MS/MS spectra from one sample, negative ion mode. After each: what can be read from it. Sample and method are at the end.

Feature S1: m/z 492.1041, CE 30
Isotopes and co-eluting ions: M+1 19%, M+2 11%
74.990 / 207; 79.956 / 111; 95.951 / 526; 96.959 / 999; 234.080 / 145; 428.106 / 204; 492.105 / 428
Marker ions: 96.959 hydrogen sulfate. Tentative: (Methylsulfinyl)octyl glucosinolate (C16H31NO10S3, [M-H]-), CS(=O)CCCCCCCCC(=NOS(=O)(=O)O)SC1OC(CO)C(O)C(O)C1O, or a close isomer. Retention time: 397 s.

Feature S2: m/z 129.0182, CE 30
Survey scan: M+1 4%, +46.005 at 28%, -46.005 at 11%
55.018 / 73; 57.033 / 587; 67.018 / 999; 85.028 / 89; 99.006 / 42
Composition C5H5O4-; not identified further. (p = 1.00). Retention time: 397 s.

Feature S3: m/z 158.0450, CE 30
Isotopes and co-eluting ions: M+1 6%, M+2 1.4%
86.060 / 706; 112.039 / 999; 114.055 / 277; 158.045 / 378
Fragments: 114.055 C5H8NO2-, 112.039 C5H6NO2-, 86.060 C4H8NO-. Composition C6H8NO4-; not identified further. (p = 1.00). Retention time: 398 s.

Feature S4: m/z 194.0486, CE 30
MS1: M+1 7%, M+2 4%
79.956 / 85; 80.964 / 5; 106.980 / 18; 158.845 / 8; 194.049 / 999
MES, O=S(=O)(O)CCN1CCOCC1; C6H13NO4S, [M-H]-. No standard was run. (p = 0.91). Retention time: 398 s.
Possible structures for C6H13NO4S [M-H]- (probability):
- MES, O=S(=O)(O)CCN1CCOCC1 (91%)
- other (9%)

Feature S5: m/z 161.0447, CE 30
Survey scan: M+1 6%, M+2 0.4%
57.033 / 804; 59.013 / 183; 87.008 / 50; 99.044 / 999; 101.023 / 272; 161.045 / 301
Composition C6H9O5-; not identified further. Likely class: Fatty Acyls. (p = 1.00). Retention time: 398 s.

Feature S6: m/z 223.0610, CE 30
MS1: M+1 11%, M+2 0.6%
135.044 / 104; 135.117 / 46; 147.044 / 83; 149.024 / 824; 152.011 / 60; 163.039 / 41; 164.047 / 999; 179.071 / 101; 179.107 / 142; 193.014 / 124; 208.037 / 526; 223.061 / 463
C11H12O5, seen as [M-H]-. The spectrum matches Sinapic acid, COc1cc(C=CC(=O)O)cc(OC)c1O (MSI level 2). Compound class: Phenylpropanoids and polyketides / Cinnamic acids and derivatives. Retention time: 399 s.

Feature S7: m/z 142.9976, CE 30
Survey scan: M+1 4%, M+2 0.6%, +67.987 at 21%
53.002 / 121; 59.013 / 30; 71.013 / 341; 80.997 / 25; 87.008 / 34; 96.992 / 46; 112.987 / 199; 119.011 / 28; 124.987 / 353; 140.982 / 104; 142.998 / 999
Composition C5H3O5-; not identified further. (p = 1.00). Retention time: 399 s.

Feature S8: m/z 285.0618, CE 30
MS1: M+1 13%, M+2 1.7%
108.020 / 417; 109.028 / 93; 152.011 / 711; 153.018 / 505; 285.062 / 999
Unknown. Retention time: 400 s.

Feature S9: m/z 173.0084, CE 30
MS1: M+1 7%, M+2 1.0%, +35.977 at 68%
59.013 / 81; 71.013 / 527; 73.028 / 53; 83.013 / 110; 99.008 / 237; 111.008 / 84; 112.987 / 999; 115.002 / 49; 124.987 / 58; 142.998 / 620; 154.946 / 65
Losses: CH2O (formaldehyde) to 142.998. Dehydroascorbic acid, C6H6O6, [M-H]-, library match (level 2). SMILES C(O)(CO)C1OC(=O)C(=O)C1=O. Class: Organoheterocyclic compounds / Lactones. Retention time: 400 s.

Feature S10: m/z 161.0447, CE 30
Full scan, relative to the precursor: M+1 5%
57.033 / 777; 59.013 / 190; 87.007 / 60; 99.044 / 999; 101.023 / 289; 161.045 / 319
Composition C6H9O5-; not identified further. Likely class: Fatty Acyls. (p = 1.00). Retention time: 402 s.

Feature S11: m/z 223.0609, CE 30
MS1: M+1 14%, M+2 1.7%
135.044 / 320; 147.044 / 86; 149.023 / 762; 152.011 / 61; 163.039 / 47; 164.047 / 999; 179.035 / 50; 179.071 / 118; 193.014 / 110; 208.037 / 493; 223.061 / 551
Putatively Sinapic acid (C11H12O5, [M-H]-): COc1cc(C=CC(=O)O)cc(OC)c1O. (Phenylpropanoids and polyketides > Cinnamic acids and derivatives). Retention time: 402 s.

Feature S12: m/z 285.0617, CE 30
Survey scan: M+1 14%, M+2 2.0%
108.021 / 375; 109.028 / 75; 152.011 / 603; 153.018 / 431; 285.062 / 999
Unknown. Retention time: 403 s.

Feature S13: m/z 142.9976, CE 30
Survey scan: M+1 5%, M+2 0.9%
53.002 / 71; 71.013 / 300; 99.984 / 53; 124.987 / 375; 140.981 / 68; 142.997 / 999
Composition C5H3O5-; not identified further. (p = 0.90). Retention time: 404 s.

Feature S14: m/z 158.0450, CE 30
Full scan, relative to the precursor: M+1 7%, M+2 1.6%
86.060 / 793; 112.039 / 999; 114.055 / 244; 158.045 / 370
Composition C6H8NO4-; not identified further. (p = 1.00). Retention time: 404 s.

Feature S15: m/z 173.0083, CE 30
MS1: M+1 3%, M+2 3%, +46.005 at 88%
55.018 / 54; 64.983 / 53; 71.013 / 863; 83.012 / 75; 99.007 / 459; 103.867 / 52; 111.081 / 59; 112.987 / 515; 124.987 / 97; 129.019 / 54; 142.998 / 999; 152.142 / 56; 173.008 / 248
Fragments: 142.998 C5H3O5-, 112.987 C4HO4-, 99.007 C4H3O3-, 71.013 C3H3O2-. C6H6O6, seen as [M-H]-. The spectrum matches Dehydroascorbic acid, O=C1OC(C(O)CO)C(=O)C1=O (MSI level 2). (Organoheterocyclic compounds > Lactones). Retention time: 405 s.

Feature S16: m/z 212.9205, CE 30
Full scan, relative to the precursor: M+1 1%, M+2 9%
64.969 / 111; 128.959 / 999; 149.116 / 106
Unknown. Retention time: 406 s.

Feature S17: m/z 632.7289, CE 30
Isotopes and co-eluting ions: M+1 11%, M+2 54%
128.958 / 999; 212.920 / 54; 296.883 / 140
No confident match or formula. Retention time: 408 s.

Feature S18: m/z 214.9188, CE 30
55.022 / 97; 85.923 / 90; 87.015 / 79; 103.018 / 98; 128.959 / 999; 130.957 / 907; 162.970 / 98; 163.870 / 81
Not annotated. Retention time: 408 s.

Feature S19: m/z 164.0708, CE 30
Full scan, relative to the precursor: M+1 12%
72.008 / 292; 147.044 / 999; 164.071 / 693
Phenylalanine, NC(Cc1ccccc1)C(=O)O; C9H11NO2, [M-H]-. No standard was run. Likely class: Carboxylic acids and derivatives. (p = 0.97). Retention time: 408 s.
Possible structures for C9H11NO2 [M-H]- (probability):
- Phenylalanine, NC(Cc1ccccc1)C(=O)O (97%)
- other (3%)

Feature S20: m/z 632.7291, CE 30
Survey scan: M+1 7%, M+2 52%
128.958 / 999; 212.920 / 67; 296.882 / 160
Unknown. Retention time: 411 s.

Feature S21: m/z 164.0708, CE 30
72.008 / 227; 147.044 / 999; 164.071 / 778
Main product ions: 147.044 C9H7O2-, 72.008 C2H2NO2-. Likely formula C9H11NO2 ([M-H]-, ion C9H10NO2-). (p = 0.95). Retention time: 412 s.
Possible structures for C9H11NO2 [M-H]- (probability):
- Phenylalanine, NC(Cc1ccccc1)C(=O)O (14%)
- other (86%)

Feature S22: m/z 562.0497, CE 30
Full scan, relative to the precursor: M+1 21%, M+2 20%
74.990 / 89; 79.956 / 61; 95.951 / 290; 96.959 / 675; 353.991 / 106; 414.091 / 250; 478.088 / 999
No confident match or formula. Retention time: 414 s.

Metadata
Species: Arabidopsis thaliana
Mass spectrometer: Thermo Q Exactive HF hybrid Orbitrap
Run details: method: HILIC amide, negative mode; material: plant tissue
Dataset: Arabidopsis Nit1 knockout metabolomics
